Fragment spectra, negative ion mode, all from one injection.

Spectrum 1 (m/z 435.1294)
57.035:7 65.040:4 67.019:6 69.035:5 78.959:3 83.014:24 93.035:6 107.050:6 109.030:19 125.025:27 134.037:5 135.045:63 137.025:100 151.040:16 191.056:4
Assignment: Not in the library, but it fragments like Eriodictyol-7-O-glucoside (O=C1CC(c2ccc(O)c(O)c2)Oc2cc(OC3OC(CO)C(O)C(O)C3O)cc(O)c21) offset by -13.9793 = +H2 -O. (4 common, 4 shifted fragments) Formula C21H24O10, [M-H]-. The scaffold is a hypothesis. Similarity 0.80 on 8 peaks. It comes off at 4.7 min. Energy setting: 60.
Annotated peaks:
- 151.040 C8H7O3-
- 137.025 C7H5O3-
- 135.045 C8H7O2-
- 125.025 C6H5O3-
- 109.030 C6H5O2-
- 93.035 C6H5O-
- 83.014 C4H3O2-
- 69.035 C4H5O-

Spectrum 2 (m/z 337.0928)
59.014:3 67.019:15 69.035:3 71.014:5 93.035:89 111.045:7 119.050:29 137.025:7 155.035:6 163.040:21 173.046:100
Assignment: Neutral formula C16H18O8 ([M-H]-); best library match 4-P-Coumaroylquinic acid, SMILES O=C(O)C1(O)CC(O)C(OC(=O)C=Cc2ccc(O)cc2)C(O)C1. It comes off at 4.8 min. Energy setting: 60.
Annotated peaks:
- 173.046 C7H9O5-
- 163.040 C9H7O3- coumarate
- 155.035 C7H7O4-
- 137.025 C7H5O3-
- 119.050 C8H7O-
- 111.045 C6H7O2-
- 93.035 C6H5O-
- 71.014 C3H3O2-
- 69.035 C4H5O-
- 67.019 C4H3O-
- 59.014 C2H3O2- acetate or sugar cross-ring ion

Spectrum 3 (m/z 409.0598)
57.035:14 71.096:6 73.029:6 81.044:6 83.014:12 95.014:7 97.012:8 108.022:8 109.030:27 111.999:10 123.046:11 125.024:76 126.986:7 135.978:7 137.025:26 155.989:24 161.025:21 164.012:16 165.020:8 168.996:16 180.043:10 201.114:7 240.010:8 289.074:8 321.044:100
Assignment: Ion C18H17O9S-, likely [M-H]- of C18H18O9S; structure open. It comes off at 4.8 min. Energy setting: 60.
Annotated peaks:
- 321.044 C15H13O6S-
- 180.043 C9H8O4-•
- 168.996 C7H5O3S-
- 165.020 C8H5O4-
- 161.025 C9H5O3-
- 155.989 C6H4O3S-•
- 137.025 C7H5O3-
- 126.986 C5H3O2S-
- 125.024 C6H5O3-
- 123.046 C7H7O2-
- 111.999 C5H4OS-•
- 109.030 C6H5O2-
- 97.012 C5H5S-
- 95.014 C5H3O2-
- 83.014 C4H3O2-
- 73.029 C3H5O2-
- 57.035 C3H5O-

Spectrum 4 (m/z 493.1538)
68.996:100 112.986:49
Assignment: Ion C18H28F3O12-, likely [M+CF3COO]- of C16H28O10; structure open. This ion alone may not settle the call. It comes off at 4.7 min. Energy setting: 60.
Annotated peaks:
- 112.986 C2F3O2-
- 68.996 CF3-

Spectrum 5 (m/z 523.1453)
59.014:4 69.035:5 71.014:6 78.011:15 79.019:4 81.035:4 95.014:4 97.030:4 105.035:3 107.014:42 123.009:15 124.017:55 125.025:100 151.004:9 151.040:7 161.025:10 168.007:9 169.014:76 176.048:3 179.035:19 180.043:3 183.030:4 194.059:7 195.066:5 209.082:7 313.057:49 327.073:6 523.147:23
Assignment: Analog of ginnalin A (O=C(OCC1OCC(OC(=O)c2cc(O)c(O)c(O)c2)C(O)C1O)c1cc(O)c(O)c(O)c1); mass difference +56.0626, +C4H8. 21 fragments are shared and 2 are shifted. Likely C24H28O13, observed as [M-H]-. Treat the relationship as a lead only. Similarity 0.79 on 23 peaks. It comes off at 4.8 min. Energy setting: 60.
Annotated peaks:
- 523.147 precursor
- 209.082 C11H13O4-
- 195.066 C10H11O4-
- 169.014 C7H5O5-
- 125.025 C6H5O3-
- 124.017 C6H4O3-•
- 97.030 C5H5O2-
- 95.014 C5H3O2-
- 81.035 C5H5O-
- 79.019 C5H3O-
- 71.014 C3H3O2-
- 69.035 C4H5O-
- 59.014 C2H3O2-

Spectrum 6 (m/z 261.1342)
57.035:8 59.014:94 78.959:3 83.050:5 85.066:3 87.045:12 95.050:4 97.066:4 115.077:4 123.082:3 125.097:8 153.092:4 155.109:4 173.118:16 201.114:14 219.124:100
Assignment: Composition C12H21O6-; not identified further. It comes off at 4.8 min. Energy setting: 60.
Annotated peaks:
- 219.124 C10H19O5-
- 201.114 C10H17O4-
- 173.118 C9H17O3-
- 155.109 C9H15O2-
- 153.092 C9H13O2-
- 125.097 C8H13O-
- 97.066 C6H9O-
- 87.045 C4H7O2-
- 83.050 C5H7O-
- 59.014 C2H3O2-
- 57.035 C3H5O-

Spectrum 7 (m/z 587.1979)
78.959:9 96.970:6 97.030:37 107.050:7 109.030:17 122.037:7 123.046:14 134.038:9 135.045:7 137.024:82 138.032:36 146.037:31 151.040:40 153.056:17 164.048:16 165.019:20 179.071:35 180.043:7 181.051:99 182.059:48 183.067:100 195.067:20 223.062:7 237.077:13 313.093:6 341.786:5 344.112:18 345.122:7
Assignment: Composition C26H35O15-; not identified further. Likely class: Lignan glycosides. It comes off at 5.0 min. Energy setting: 60.
Annotated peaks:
- 344.112 C15H20O9-•
- 313.093 C14H17O8-
- 237.077 C12H13O5-
- 223.062 C11H11O5-
- 195.067 C10H11O4-
- 183.067 C9H11O4-
- 182.059 C9H10O4-•
- 181.051 C9H9O4-
- 179.071 C10H11O3-
- 165.019 C8H5O4-
- 164.048 C9H8O3-•
- 153.056 C8H9O3-
- 151.040 C8H7O3-
- 146.037 C9H6O2-•
- 138.032 C7H6O3-•
- 137.024 C7H5O3-
- 135.045 C8H7O2-
- 123.046 C7H7O2-
- 109.030 C6H5O2-
- 107.050 C7H7O-
- 97.030 C5H5O2-

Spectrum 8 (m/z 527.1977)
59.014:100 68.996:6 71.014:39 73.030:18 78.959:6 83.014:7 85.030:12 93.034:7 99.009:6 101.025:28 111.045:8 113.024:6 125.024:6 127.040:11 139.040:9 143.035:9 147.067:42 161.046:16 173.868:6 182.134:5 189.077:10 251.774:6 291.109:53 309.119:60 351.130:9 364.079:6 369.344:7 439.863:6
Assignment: Tentative composition C21H35O15-. It comes off at 5.0 min. Energy setting: 60.
Annotated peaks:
- 351.130 C14H23O10-
- 309.119 C12H21O9-
- 291.109 C12H19O8-
- 189.077 C8H13O5-
- 161.046 C6H9O5-
- 147.067 C6H11O4-
- 143.035 C6H7O4-
- 139.040 C7H7O3-
- 127.040 C6H7O3-
- 125.024 C6H5O3-
- 113.024 C5H5O3-
- 111.045 C6H7O2-
- 101.025 C4H5O3-
- 99.009 C4H3O3-
- 93.034 C6H5O-
- 85.030 C4H5O2-
- 83.014 C4H3O2-
- 73.030 C3H5O2-
- 71.014 C3H3O2-
- 59.014 C2H3O2-

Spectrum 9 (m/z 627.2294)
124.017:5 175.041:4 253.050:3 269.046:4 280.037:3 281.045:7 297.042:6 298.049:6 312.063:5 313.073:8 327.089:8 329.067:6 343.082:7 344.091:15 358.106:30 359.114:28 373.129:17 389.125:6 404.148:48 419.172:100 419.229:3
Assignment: Composition C29H39O15-; not identified further. It comes off at 4.8 min. Energy setting: 60.
Annotated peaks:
- 419.172 C22H27O8-
- 404.148 C21H24O8-•
- 389.125 C20H21O8-
- 373.129 C20H21O7-
- 359.114 C19H19O7-
- 358.106 C19H18O7-•
- 344.091 C18H16O7-•
- 343.082 C18H15O7-
- 329.067 C17H13O7-
- 313.073 C17H13O6-
- 269.046 C15H9O5-
- 175.041 C10H7O3-

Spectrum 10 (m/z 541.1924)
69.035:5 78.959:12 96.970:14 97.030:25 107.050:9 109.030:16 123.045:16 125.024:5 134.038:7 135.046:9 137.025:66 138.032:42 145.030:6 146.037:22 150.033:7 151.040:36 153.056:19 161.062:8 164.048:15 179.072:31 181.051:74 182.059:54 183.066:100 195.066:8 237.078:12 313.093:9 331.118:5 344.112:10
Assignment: Composition C25H33O13-; not identified further. It comes off at 4.8 min. Energy setting: 60.
Annotated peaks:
- 313.093 C14H17O8-
- 237.078 C12H13O5-
- 195.066 C10H11O4-
- 183.066 C9H11O4-
- 182.059 C9H10O4-•
- 181.051 C9H9O4-
- 179.072 C10H11O3-
- 164.048 C9H8O3-•
- 161.062 C10H9O2-
- 153.056 C8H9O3-
- 151.040 C8H7O3-
- 146.037 C9H6O2-•
- 145.030 C9H5O2-
- 138.032 C7H6O3-•
- 137.025 C7H5O3-
- 135.046 C8H7O2-
- 125.024 C6H5O3-
- 123.045 C7H7O2-
- 109.030 C6H5O2-
- 107.050 C7H7O-
- 97.030 C5H5O2-
- 69.035 C4H5O-

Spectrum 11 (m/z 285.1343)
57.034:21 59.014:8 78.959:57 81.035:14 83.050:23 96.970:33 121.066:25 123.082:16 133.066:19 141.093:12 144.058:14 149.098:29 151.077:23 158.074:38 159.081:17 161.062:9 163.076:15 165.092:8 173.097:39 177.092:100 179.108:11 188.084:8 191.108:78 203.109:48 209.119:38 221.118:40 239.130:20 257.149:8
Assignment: Composition C14H21O6-; not identified further. It comes off at 4.8 min. Energy setting: 60.
Annotated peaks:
- 239.130 C13H19O4-
- 221.118 C13H17O3-
- 209.119 C12H17O3-
- 203.109 C13H15O2-
- 191.108 C12H15O2-
- 179.108 C11H15O2-
- 177.092 C11H13O2-
- 173.097 C12H13O-
- 165.092 C10H13O2-
- 163.076 C10H11O2-
- 159.081 C11H11O-
- 158.074 C11H10O-•
- 151.077 C9H11O2-
- 149.098 C10H13O-
- 144.058 C10H8O-•
- 141.093 C8H13O2-
- 133.066 C9H9O-
- 123.082 C8H11O-
- 121.066 C8H9O-
- 83.050 C5H7O-
- 81.035 C5H5O-
- 59.014 C2H3O2-
- 57.034 C3H5O-

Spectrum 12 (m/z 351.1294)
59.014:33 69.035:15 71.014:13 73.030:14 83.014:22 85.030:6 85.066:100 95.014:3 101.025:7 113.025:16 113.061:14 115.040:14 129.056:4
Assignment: Ion C14H23O10-, likely [M-H]- of C14H24O10; structure open. It comes off at 4.9 min. Energy setting: 60.
Annotated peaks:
- 115.040 C5H7O3-
- 113.061 C6H9O2-
- 113.025 C5H5O3-
- 101.025 C4H5O3-
- 85.066 C5H9O-
- 85.030 C4H5O2-
- 83.014 C4H3O2-
- 73.030 C3H5O2-
- 71.014 C3H3O2-
- 69.035 C4H5O-
- 59.014 C2H3O2-

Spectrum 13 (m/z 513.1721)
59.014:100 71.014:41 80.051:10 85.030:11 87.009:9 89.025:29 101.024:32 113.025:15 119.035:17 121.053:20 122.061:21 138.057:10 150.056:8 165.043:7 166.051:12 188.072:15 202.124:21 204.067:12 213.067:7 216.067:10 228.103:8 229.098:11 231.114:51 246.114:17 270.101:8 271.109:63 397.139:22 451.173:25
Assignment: Ion C22H29N2O12-, likely [M-H]- of C22H30N2O12; structure open. It comes off at 4.8 min. Energy setting: 60.
Annotated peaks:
- 451.173 C21H27N2O9-
- 397.139 C18H23NO9-•
- 271.109 C15H15N2O3-
- 246.114 C14H16NO3-
- 231.114 C13H15N2O2-
- 229.098 C13H13N2O2-
- 228.103 C14H14NO2-
- 216.067 C12H10NO3-
- 213.067 C12H9N2O2-
- 204.067 C11H10NO3-
- 202.124 C13H16NO-
- 188.072 C11H10NO2-
- 166.051 C8H8NO3-
- 150.056 C8H8NO2-
- 138.057 C7H8NO2-
- 122.061 C7H8NO-
- 121.053 C7H7NO-•
- 119.035 C4H7O4-
- 113.025 C5H5O3-
- 101.024 C4H5O3-
- 89.025 C3H5O3-
- 87.009 C3H3O3-
- 85.030 C4H5O2-
- 80.051 C5H6N-
- 71.014 C3H3O2-
- 59.014 C2H3O2-

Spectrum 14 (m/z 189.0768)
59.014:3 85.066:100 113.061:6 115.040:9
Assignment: Composition C8H13O5-; not identified further. It comes off at 4.9 min. Energy setting: 60.
Annotated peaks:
- 115.040 C5H7O3-
- 113.061 C6H9O2-
- 85.066 C5H9O-

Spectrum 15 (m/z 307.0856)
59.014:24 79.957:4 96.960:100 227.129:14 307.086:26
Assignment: Ion C12H19O7S-, likely [M-H]- of C12H20O7S; structure open. It comes off at 4.8 min. Energy setting: 60.
Ranked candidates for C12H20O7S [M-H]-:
- 0.16 11-sulfooxy-9,10-dihydrojasmonic acid, CC(CCCC1C(=O)CCC1CC(=O)O)OS(=O)(=O)O
- 0.06 12-sulfooxy-9,10-dihydrojasmonic acid, O=C(O)CC1CCC(=O)C1CCCCCOS(=O)(=O)O
- 0.78 something else
Annotated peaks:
- 307.086 precursor
- 227.129 C12H19O4-
- 96.960 HO4S-
- 59.014 C2H3O2-

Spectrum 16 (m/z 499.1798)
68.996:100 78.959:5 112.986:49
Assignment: No confident match or formula. It comes off at 4.9 min. Energy setting: 60.

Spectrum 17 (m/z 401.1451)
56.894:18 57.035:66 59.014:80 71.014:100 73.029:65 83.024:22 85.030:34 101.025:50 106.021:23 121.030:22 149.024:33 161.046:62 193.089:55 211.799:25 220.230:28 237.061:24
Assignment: Composition C18H25O10-; not identified further. It comes off at 4.8 min. Energy setting: 60.
Annotated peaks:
- 237.061 C8H13O8-
- 161.046 C6H9O5-
- 149.024 C8H5O3-
- 121.030 C7H5O2-
- 101.025 C4H5O3-
- 85.030 C4H5O2-
- 73.029 C3H5O2-
- 71.014 C3H3O2-
- 59.014 C2H3O2-
- 57.035 C3H5O-

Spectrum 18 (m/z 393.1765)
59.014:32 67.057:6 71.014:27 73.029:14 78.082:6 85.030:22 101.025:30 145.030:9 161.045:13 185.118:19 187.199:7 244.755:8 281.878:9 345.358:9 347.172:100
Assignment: Composition C17H29O10-; not identified further. It comes off at 4.8 min. Energy setting: 60.
Annotated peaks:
- 347.172 C16H27O8-
- 185.118 C10H17O3-
- 161.045 C6H9O5-
- 145.030 C9H5O2-
- 101.025 C4H5O3-
- 85.030 C4H5O2-
- 73.029 C3H5O2-
- 71.014 C3H3O2-
- 59.014 C2H3O2-

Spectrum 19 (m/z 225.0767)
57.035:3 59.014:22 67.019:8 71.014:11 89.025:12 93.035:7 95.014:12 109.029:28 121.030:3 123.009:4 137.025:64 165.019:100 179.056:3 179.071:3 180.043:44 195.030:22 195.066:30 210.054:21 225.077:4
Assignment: Composition C11H13O5-; not identified further. Likely class: Organooxygen compounds. It comes off at 4.8 min. Energy setting: 60.
Annotated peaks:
- 225.077 precursor
- 210.054 C10H10O5-•
- 195.066 C10H11O4-
- 195.030 C9H7O5-
- 180.043 C9H8O4-•
- 165.019 C8H5O4-
- 137.025 C7H5O3-
- 109.029 C6H5O2-
- 95.014 C5H3O2-
- 93.035 C6H5O-
- 89.025 C3H5O3-
- 71.014 C3H3O2-
- 67.019 C4H3O-
- 59.014 C2H3O2-

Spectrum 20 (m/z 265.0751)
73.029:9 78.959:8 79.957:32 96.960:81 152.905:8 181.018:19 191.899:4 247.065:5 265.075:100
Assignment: Ion C10H17O6S-, likely [M-H]- of C10H18O6S; structure open. It comes off at 4.8 min. Energy setting: 60.
Annotated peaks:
- 265.075 precursor
- 247.065 C10H15O5S-
- 181.018 C5H9O5S-
- 96.960 HO4S-
- 73.029 C3H5O2-

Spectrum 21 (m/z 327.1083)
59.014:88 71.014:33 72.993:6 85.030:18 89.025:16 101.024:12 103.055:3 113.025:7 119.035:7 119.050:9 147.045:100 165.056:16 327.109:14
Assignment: Composition C15H19O8-; not identified further. It comes off at 4.9 min. Energy setting: 60.
Annotated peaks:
- 327.109 precursor
- 165.056 C9H9O3-
- 147.045 C9H7O2-
- 119.050 C8H7O-
- 119.035 C4H7O4-
- 113.025 C5H5O3-
- 101.024 C4H5O3-
- 89.025 C3H5O3-
- 85.030 C4H5O2-
- 72.993 C2HO3-
- 71.014 C3H3O2-
- 59.014 C2H3O2-

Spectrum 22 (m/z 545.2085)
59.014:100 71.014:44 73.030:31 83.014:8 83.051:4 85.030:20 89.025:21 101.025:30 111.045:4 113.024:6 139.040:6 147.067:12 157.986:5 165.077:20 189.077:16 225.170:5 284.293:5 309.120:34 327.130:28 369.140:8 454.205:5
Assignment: Composition C21H37O16-; not identified further. It comes off at 4.9 min. Energy setting: 60.
Annotated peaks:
- 369.140 C14H25O11-
- 327.130 C12H23O10-
- 309.120 C12H21O9-
- 189.077 C8H13O5-
- 165.077 C6H13O5-
- 147.067 C6H11O4-
- 139.040 C7H7O3-
- 113.024 C5H5O3-
- 111.045 C6H7O2-
- 101.025 C4H5O3-
- 89.025 C3H5O3-
- 85.030 C4H5O2-
- 83.051 C5H7O-
- 83.014 C4H3O2-
- 73.030 C3H5O2-
- 71.014 C3H3O2-
- 59.014 C2H3O2-

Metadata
Source: Quercus ilex
Mass spectrometer: Thermo Q Exactive Orbitrap
Study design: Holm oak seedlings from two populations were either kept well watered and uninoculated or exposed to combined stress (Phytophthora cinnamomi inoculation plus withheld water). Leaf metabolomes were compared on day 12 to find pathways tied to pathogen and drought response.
Run details: time: day 12; material: leaf; method: negative mode; treatment: combined stress (P. cinnamomi inoculation plus drought); chromatography: Reversed phase; ACQUITY UPLC BEH C18 (100 x 2.1mm,1.7um)
Study: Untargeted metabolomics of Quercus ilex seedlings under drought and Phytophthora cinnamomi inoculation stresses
